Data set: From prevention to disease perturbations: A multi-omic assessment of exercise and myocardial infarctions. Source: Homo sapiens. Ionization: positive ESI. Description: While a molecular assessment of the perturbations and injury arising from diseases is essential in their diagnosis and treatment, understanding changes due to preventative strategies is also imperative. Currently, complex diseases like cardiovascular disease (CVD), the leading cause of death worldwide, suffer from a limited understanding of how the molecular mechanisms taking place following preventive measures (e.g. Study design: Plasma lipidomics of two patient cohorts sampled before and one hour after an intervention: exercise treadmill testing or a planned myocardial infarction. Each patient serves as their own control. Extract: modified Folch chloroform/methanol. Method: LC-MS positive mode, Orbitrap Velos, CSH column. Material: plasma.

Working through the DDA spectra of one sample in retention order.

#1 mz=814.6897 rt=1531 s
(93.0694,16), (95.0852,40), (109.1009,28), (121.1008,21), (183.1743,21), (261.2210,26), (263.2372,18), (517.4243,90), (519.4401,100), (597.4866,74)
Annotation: triacylglycerol; TG 48:5; C51H88O6; [M+NH4]+. Sum composition; the individual chains are not resolved.
Assigned peaks: 597.4866 C39H65O4+ | 519.4401 C33H59O4+ | 517.4243 C33H57O4+ | 263.2372 C18H31O+ | 261.2210 C18H29O+ | 183.1743 C12H23O+ | 121.1008 C9H13+ | 109.1009 C8H13+ | 95.0852 C7H11+ | 93.0694 C7H9+

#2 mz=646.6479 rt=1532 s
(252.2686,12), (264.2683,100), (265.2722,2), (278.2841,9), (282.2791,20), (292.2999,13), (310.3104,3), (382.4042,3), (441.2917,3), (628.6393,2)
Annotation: Head-group and chain ions give ceramide: Cer 18:1;O2/25:0, C43H85NO3, [M+H-H2O]+.
Assigned peaks: 292.2999 C20H38N+ | 282.2791 C18H36NO+ | 278.2841 C19H36N+ | 264.2683 C18H34N+ | 252.2686 C17H34N+

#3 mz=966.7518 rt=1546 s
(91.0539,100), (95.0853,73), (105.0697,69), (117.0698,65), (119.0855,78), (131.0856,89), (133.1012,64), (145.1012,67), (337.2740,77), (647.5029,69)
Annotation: [M+NH4]+ of TG 60:13, C63H96O6 (rule-based lipid annotation).
Assigned peaks: 647.5029 C43H67O4+ | 337.2740 C21H37O3+ | 145.1012 C11H13+ | 133.1012 C10H13+ | 131.0856 C10H11+ | 119.0855 C9H11+ | 117.0698 C9H9+ | 105.0697 C8H9+ | 95.0853 C7H11+ | 91.0539 C7H7+

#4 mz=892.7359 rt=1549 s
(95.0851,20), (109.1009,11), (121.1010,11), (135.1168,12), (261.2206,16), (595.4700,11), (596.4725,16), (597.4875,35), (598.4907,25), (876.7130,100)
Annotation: Level 3: TG 54:8 | C57H94O6 | [M+NH4]+. Sum composition; the individual chains are not resolved.
Assigned peaks: 597.4875 C39H65O4+ | 595.4700 C39H63O4+ | 261.2206 C18H29O+ | 135.1168 C10H15+ | 121.1010 C9H13+ | 109.1009 C8H13+ | 95.0851 C7H11+

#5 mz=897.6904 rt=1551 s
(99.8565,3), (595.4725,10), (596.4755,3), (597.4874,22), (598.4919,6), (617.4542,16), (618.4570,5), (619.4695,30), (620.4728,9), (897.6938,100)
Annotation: Ion C57H94NaO6+, likely [M+Na]+ of C57H94O6; structure open.
Assigned peaks: 897.6938 C57H94NaO6+ precursor | 595.4725 C39H63O4+

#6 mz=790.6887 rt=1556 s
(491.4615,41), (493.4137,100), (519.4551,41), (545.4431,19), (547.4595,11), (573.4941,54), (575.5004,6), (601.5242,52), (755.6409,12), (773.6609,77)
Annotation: The ion is C49H92NO6+. Likely class: Glycerolipids.
Assigned peaks: 773.6609 C49H89O6+ (NH3 lost) | 547.4595 C34H61NO4+• | 545.4431 C34H59NO4+• | 493.4137 C30H55NO4+•

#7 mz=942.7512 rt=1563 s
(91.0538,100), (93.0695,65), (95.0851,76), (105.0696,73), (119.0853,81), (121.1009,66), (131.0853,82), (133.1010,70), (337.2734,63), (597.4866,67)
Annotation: triacylglycerol; TG 58:11; C61H96O6; [M+NH4]+.
Assigned peaks: 597.4866 C39H65O4+ | 337.2734 C21H37O3+ | 133.1010 C10H13+ | 131.0853 C10H11+ | 121.1009 C9H13+ | 119.0853 C9H11+ | 105.0696 C8H9+ | 95.0851 C7H11+ | 93.0695 C7H9+ | 91.0538 C7H7+

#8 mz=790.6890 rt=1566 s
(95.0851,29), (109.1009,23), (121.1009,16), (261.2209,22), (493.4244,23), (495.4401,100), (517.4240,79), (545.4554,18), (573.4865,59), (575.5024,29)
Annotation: triacylglycerol; TG 46:3; C49H88O6; [M+NH4]+.
Assigned peaks: 575.5024 C37H67O4+ | 573.4865 C37H65O4+ | 545.4554 C35H61O4+ | 517.4240 C33H57O4+ | 495.4401 C31H59O4+ | 493.4244 C31H57O4+ | 261.2209 C18H29O+ | 121.1009 C9H13+ | 109.1009 C8H13+ | 95.0851 C7H11+

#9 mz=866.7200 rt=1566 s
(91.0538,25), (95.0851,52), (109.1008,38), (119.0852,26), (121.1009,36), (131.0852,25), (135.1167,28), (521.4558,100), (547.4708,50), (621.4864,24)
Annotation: Ion C55H96NO6+, likely [M+NH4]+ of C55H92O6; structure open.
Assigned peaks: 621.4864 C41H65O4+ | 547.4708 C35H63O4+ | 521.4558 C33H61O4+ | 135.1167 C10H15+ | 131.0852 C10H11+ | 121.1009 C9H13+ | 119.0852 C9H11+ | 109.1008 C8H13+ | 95.0851 C7H11+ | 91.0538 C7H7+

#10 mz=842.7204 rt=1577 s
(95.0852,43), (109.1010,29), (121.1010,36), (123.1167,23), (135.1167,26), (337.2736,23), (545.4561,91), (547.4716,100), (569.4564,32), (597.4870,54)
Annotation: [M+NH4]+ of TG 50:5, C53H92O6 (rule-based lipid annotation). Only the total of carbons and double bonds is known.
Assigned peaks: 597.4870 C39H65O4+ | 569.4564 C37H61O4+ | 547.4716 C35H63O4+ | 545.4561 C35H61O4+ | 337.2736 C21H37O3+ | 135.1167 C10H15+ | 123.1167 C9H15+ | 121.1010 C9H13+ | 109.1010 C8H13+ | 95.0852 C7H11+

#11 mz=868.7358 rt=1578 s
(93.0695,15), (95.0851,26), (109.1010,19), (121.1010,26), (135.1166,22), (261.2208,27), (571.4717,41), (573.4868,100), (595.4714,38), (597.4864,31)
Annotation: [M+NH4]+ of TG 52:6, C55H94O6 (rule-based lipid annotation).
Assigned peaks: 597.4864 C39H65O4+ | 595.4714 C39H63O4+ | 573.4868 C37H65O4+ | 571.4717 C37H63O4+ | 261.2208 C18H29O+ | 135.1166 C10H15+ | 121.1010 C9H13+ | 109.1010 C8H13+ | 95.0851 C7H11+ | 93.0695 C7H9+

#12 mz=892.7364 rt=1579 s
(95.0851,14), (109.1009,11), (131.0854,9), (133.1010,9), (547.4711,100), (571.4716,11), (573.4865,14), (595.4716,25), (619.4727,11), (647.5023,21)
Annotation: Lipid: TG 54:8 (C57H94O6, [M+NH4]+).
Assigned peaks: 647.5023 C43H67O4+ | 619.4727 C41H63O4+ | 595.4716 C39H63O4+ | 573.4865 C37H65O4+ | 571.4716 C37H63O4+ | 547.4711 C35H63O4+ | 133.1010 C10H13+ | 131.0854 C10H11+ | 109.1009 C8H13+ | 95.0851 C7H11+

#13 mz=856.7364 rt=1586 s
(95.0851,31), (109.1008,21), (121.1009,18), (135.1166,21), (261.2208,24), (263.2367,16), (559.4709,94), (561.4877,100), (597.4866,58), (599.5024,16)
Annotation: Lipid: TG 51:5 (C54H94O6, [M+NH4]+). Only the total of carbons and double bonds is known.
Assigned peaks: 599.5024 C39H67O4+ | 597.4866 C39H65O4+ | 561.4877 C36H65O4+ | 559.4709 C36H63O4+ | 263.2367 C18H31O+ | 261.2208 C18H29O+ | 135.1166 C10H15+ | 121.1009 C9H13+ | 109.1008 C8H13+ | 95.0851 C7H11+

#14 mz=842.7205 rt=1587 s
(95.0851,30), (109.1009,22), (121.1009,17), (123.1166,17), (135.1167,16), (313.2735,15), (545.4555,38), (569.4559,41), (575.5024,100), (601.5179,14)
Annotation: triacylglycerol; TG 50:5; C53H92O6; [M+NH4]+. Only the total of carbons and double bonds is known.
Assigned peaks: 601.5179 C39H69O4+ | 575.5024 C37H67O4+ | 569.4559 C37H61O4+ | 545.4555 C35H61O4+ | 313.2735 C19H37O3+ | 135.1167 C10H15+ | 123.1166 C9H15+ | 121.1009 C9H13+ | 109.1009 C8H13+ | 95.0851 C7H11+

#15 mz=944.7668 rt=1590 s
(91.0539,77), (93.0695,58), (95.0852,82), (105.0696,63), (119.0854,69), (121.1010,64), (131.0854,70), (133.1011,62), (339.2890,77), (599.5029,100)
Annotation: [M+NH4]+ of TG 58:10, C61H98O6 (rule-based lipid annotation). Only the total of carbons and double bonds is known.
Assigned peaks: 599.5029 C39H67O4+ | 339.2890 C21H39O3+ | 133.1011 C10H13+ | 131.0854 C10H11+ | 121.1010 C9H13+ | 119.0854 C9H11+ | 105.0696 C8H9+ | 95.0852 C7H11+ | 93.0695 C7H9+ | 91.0539 C7H7+

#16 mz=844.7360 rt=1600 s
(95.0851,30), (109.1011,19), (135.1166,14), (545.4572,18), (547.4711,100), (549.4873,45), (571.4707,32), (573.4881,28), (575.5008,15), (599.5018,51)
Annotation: Level 3: TG 50:4 | C53H94O6 | [M+NH4]+.
Assigned peaks: 599.5018 C39H67O4+ | 575.5008 C37H67O4+ | 573.4881 C37H65O4+ | 571.4707 C37H63O4+ | 549.4873 C35H65O4+ | 547.4711 C35H63O4+ | 545.4572 C35H61O4+ | 135.1166 C10H15+ | 109.1011 C8H13+ | 95.0851 C7H11+

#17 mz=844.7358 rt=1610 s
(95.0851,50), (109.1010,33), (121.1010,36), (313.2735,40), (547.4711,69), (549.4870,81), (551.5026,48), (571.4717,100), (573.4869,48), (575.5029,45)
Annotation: triacylglycerol; TG 50:4; C53H94O6; [M+NH4]+. Only the total of carbons and double bonds is known.
Assigned peaks: 575.5029 C37H67O4+ | 573.4869 C37H65O4+ | 571.4717 C37H63O4+ | 551.5026 C35H67O4+ | 549.4870 C35H65O4+ | 547.4711 C35H63O4+ | 313.2735 C19H37O3+ | 121.1010 C9H13+ | 109.1010 C8H13+ | 95.0851 C7H11+

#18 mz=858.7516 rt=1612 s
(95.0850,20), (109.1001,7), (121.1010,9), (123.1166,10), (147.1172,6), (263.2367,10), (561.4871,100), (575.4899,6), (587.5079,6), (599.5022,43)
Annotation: [M+NH4]+ of TG 51:4, C54H96O6 (rule-based lipid annotation).
Assigned peaks: 599.5022 C39H67O4+ | 561.4871 C36H65O4+ | 263.2367 C18H31O+ | 147.1172 C11H15+ | 123.1166 C9H15+ | 121.1010 C9H13+ | 109.1001 C8H13+ | 95.0850 C7H11+

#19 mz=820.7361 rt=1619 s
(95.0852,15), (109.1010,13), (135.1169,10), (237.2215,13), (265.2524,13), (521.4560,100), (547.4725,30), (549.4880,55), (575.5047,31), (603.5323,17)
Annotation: Level 3: TG 48:2 | C51H94O6 | [M+NH4]+.
Assigned peaks: 603.5323 C39H71O4+ | 575.5047 C37H67O4+ | 549.4880 C35H65O4+ | 547.4725 C35H63O4+ | 521.4560 C33H61O4+ | 265.2524 C18H33O+ | 237.2215 C16H29O+ | 135.1169 C10H15+ | 109.1010 C8H13+ | 95.0852 C7H11+

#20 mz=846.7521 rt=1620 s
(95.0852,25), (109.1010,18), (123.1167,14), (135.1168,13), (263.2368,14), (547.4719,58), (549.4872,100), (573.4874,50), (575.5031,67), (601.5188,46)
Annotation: [M+NH4]+ of TG 50:3, C53H96O6 (rule-based lipid annotation).
Assigned peaks: 601.5188 C39H69O4+ | 575.5031 C37H67O4+ | 573.4874 C37H65O4+ | 549.4872 C35H65O4+ | 547.4719 C35H63O4+ | 263.2368 C18H31O+ | 135.1168 C10H15+ | 123.1167 C9H15+ | 109.1010 C8H13+ | 95.0852 C7H11+

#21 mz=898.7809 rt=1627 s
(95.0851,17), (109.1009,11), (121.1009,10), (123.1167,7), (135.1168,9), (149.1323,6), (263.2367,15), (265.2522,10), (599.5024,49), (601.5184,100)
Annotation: triacylglycerol; TG 54:5; C57H100O6; [M+NH4]+.
Assigned peaks: 601.5184 C39H69O4+ | 599.5024 C39H67O4+ | 265.2522 C18H33O+ | 263.2367 C18H31O+ | 149.1323 C11H17+ | 135.1168 C10H15+ | 123.1167 C9H15+ | 121.1009 C9H13+ | 109.1009 C8H13+ | 95.0851 C7H11+

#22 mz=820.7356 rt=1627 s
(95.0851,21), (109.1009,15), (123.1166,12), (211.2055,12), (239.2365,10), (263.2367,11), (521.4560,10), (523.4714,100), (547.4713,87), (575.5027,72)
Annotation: [M+NH4]+ of TG 48:2, C51H94O6 (rule-based lipid annotation).
Assigned peaks: 575.5027 C37H67O4+ | 547.4713 C35H63O4+ | 523.4714 C33H63O4+ | 521.4560 C33H61O4+ | 263.2367 C18H31O+ | 239.2365 C16H31O+ | 211.2055 C14H27O+ | 123.1166 C9H15+ | 109.1009 C8H13+ | 95.0851 C7H11+

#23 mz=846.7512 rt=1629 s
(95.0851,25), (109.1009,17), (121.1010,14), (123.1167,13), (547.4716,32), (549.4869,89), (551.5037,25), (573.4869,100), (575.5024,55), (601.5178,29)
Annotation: triacylglycerol; TG 50:3; C53H96O6; [M+NH4]+. Sum composition; the individual chains are not resolved.
Assigned peaks: 601.5178 C39H69O4+ | 575.5024 C37H67O4+ | 573.4869 C37H65O4+ | 551.5037 C35H67O4+ | 549.4869 C35H65O4+ | 547.4716 C35H63O4+ | 123.1167 C9H15+ | 121.1010 C9H13+ | 109.1009 C8H13+ | 95.0851 C7H11+

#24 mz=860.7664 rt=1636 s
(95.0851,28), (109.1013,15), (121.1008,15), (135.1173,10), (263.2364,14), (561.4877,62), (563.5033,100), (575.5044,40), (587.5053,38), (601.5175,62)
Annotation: [M+NH4]+ of TG 51:3, C54H98O6 (rule-based lipid annotation).
Assigned peaks: 601.5175 C39H69O4+ | 587.5053 C38H67O4+ | 575.5044 C37H67O4+ | 563.5033 C36H67O4+ | 561.4877 C36H65O4+ | 263.2364 C18H31O+ | 135.1173 C10H15+ | 121.1008 C9H13+ | 109.1013 C8H13+ | 95.0851 C7H11+

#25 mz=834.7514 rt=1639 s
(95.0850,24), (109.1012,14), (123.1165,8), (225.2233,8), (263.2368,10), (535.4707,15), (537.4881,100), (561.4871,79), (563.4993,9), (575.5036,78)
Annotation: Lipid: TG 49:2 (C52H96O6, [M+NH4]+).
Assigned peaks: 575.5036 C37H67O4+ | 561.4871 C36H65O4+ | 537.4881 C34H65O4+ | 535.4707 C34H63O4+ | 263.2368 C18H31O+ | 123.1165 C9H15+ | 109.1012 C8H13+ | 95.0850 C7H11+

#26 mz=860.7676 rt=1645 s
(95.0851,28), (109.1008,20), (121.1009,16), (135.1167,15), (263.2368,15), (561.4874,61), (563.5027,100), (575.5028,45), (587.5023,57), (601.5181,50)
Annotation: Lipid: TG 51:3 (C54H98O6, [M+NH4]+).
Assigned peaks: 601.5181 C39H69O4+ | 587.5023 C38H67O4+ | 575.5028 C37H67O4+ | 563.5027 C36H67O4+ | 561.4874 C36H65O4+ | 263.2368 C18H31O+ | 135.1167 C10H15+ | 121.1009 C9H13+ | 109.1008 C8H13+ | 95.0851 C7H11+

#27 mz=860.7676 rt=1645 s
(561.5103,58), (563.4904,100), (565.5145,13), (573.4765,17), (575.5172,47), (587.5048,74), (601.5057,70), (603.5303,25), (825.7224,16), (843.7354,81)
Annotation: The ion is C54H102NO6+.
Assigned peaks: 601.5057 C38H67NO4+• | 587.5048 C38H67O4+ | 573.4765 C36H63NO4+• | 563.4904 C35H65NO4+•

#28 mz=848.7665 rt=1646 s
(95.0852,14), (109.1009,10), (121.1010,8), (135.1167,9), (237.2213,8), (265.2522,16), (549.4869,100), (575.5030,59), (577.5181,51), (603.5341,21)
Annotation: triacylglycerol; TG 50:2; C53H98O6; [M+NH4]+.
Assigned peaks: 603.5341 C39H71O4+ | 577.5181 C37H69O4+ | 575.5030 C37H67O4+ | 549.4869 C35H65O4+ | 265.2522 C18H33O+ | 237.2213 C16H29O+ | 135.1167 C10H15+ | 121.1010 C9H13+ | 109.1009 C8H13+ | 95.0852 C7H11+

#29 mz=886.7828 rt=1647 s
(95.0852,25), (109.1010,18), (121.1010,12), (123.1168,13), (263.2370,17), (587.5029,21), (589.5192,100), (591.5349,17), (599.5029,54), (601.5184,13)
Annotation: Level 3: TG 53:4 | C56H100O6 | [M+NH4]+.
Assigned peaks: 601.5184 C39H69O4+ | 599.5029 C39H67O4+ | 591.5349 C38H71O4+ | 589.5192 C38H69O4+ | 587.5029 C38H67O4+ | 263.2370 C18H31O+ | 123.1168 C9H15+ | 121.1010 C9H13+ | 109.1010 C8H13+ | 95.0852 C7H11+

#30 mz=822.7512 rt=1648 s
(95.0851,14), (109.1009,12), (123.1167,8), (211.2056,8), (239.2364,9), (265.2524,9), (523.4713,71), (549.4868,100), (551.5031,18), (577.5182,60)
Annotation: triacylglycerol; TG 48:1; C51H96O6; [M+NH4]+.
Assigned peaks: 577.5182 C37H69O4+ | 551.5031 C35H67O4+ | 549.4868 C35H65O4+ | 523.4713 C33H63O4+ | 265.2524 C18H33O+ | 239.2364 C16H31O+ | 211.2056 C14H27O+ | 123.1167 C9H15+ | 109.1009 C8H13+ | 95.0851 C7H11+

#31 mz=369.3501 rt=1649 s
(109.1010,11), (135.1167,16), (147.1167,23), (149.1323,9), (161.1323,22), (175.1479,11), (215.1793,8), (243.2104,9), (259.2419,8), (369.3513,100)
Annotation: The ion is C27H45+.
Assigned peaks: 369.3513 C27H45+ precursor | 259.2419 C19H31+ | 243.2104 C18H27+ | 215.1793 C16H23+ | 175.1479 C13H19+ | 161.1323 C12H17+ | 149.1323 C11H17+ | 147.1167 C11H15+ | 135.1167 C10H15+ | 109.1010 C8H13+

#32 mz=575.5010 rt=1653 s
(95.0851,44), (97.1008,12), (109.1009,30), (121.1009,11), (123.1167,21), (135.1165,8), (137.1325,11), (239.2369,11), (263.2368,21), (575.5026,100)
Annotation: The ion is C37H67O4+.
Assigned peaks: 575.5026 C37H67O4+ precursor | 263.2368 C18H31O+ | 239.2369 C16H31O+ | 137.1325 C10H17+ | 135.1165 C10H15+ | 123.1167 C9H15+ | 121.1009 C9H13+ | 109.1009 C8H13+ | 97.1008 C7H13+ | 95.0851 C7H11+

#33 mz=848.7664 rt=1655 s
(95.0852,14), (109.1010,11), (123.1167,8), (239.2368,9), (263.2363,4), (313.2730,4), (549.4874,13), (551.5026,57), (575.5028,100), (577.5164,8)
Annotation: triacylglycerol; TG 50:2; C53H98O6; [M+NH4]+. Only the total of carbons and double bonds is known.
Assigned peaks: 577.5164 C37H69O4+ | 575.5028 C37H67O4+ | 551.5026 C35H67O4+ | 549.4874 C35H65O4+ | 313.2730 C19H37O3+ | 263.2363 C18H31O+ | 239.2368 C16H31O+ | 123.1167 C9H15+ | 109.1010 C8H13+ | 95.0852 C7H11+

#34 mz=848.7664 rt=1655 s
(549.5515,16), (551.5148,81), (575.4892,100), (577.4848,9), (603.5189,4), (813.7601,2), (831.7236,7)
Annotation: The ion is C53H102NO6+. Likely class: Glycerolipids.
Assigned peaks: 577.4848 C36H65O5+ | 575.4892 C36H65NO4+•

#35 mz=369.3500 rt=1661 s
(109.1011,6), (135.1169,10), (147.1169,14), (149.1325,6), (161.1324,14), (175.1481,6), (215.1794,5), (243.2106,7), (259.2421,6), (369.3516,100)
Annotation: The ion is C27H45+. Likely class: Steroids and steroid derivatives.
Assigned peaks: 369.3516 C27H45+ precursor | 259.2421 C19H31+ | 243.2106 C18H27+ | 215.1794 C16H23+ | 175.1481 C13H19+ | 161.1324 C12H17+ | 149.1325 C11H17+ | 147.1169 C11H15+ | 135.1169 C10H15+ | 109.1011 C8H13+

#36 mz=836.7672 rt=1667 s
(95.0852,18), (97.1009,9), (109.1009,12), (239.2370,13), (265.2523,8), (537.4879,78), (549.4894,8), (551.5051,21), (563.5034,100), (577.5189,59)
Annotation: [M+NH4]+ of TG 49:1, C52H98O6 (rule-based lipid annotation).
Assigned peaks: 577.5189 C37H69O4+ | 563.5034 C36H67O4+ | 551.5051 C35H67O4+ | 549.4894 C35H65O4+ | 537.4879 C34H65O4+ | 265.2523 C18H33O+ | 239.2370 C16H31O+ | 109.1009 C8H13+ | 97.1009 C7H13+ | 95.0852 C7H11+

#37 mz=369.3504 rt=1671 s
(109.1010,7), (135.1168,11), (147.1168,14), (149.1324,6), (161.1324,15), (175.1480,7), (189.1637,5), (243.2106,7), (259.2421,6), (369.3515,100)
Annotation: The ion is C27H45+.
Assigned peaks: 369.3515 C27H45+ precursor | 259.2421 C19H31+ | 243.2106 C18H27+ | 189.1637 C14H21+ | 175.1480 C13H19+ | 161.1324 C12H17+ | 149.1324 C11H17+ | 147.1168 C11H15+ | 135.1168 C10H15+ | 109.1010 C8H13+

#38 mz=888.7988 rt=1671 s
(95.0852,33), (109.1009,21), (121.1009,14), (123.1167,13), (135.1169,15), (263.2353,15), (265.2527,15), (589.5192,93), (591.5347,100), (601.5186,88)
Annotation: Level 3: TG 53:3 | C56H102O6 | [M+NH4]+.
Assigned peaks: 601.5186 C39H69O4+ | 591.5347 C38H71O4+ | 589.5192 C38H69O4+ | 265.2527 C18H33O+ | 263.2353 C18H31O+ | 135.1169 C10H15+ | 123.1167 C9H15+ | 121.1009 C9H13+ | 109.1009 C8H13+ | 95.0852 C7H11+
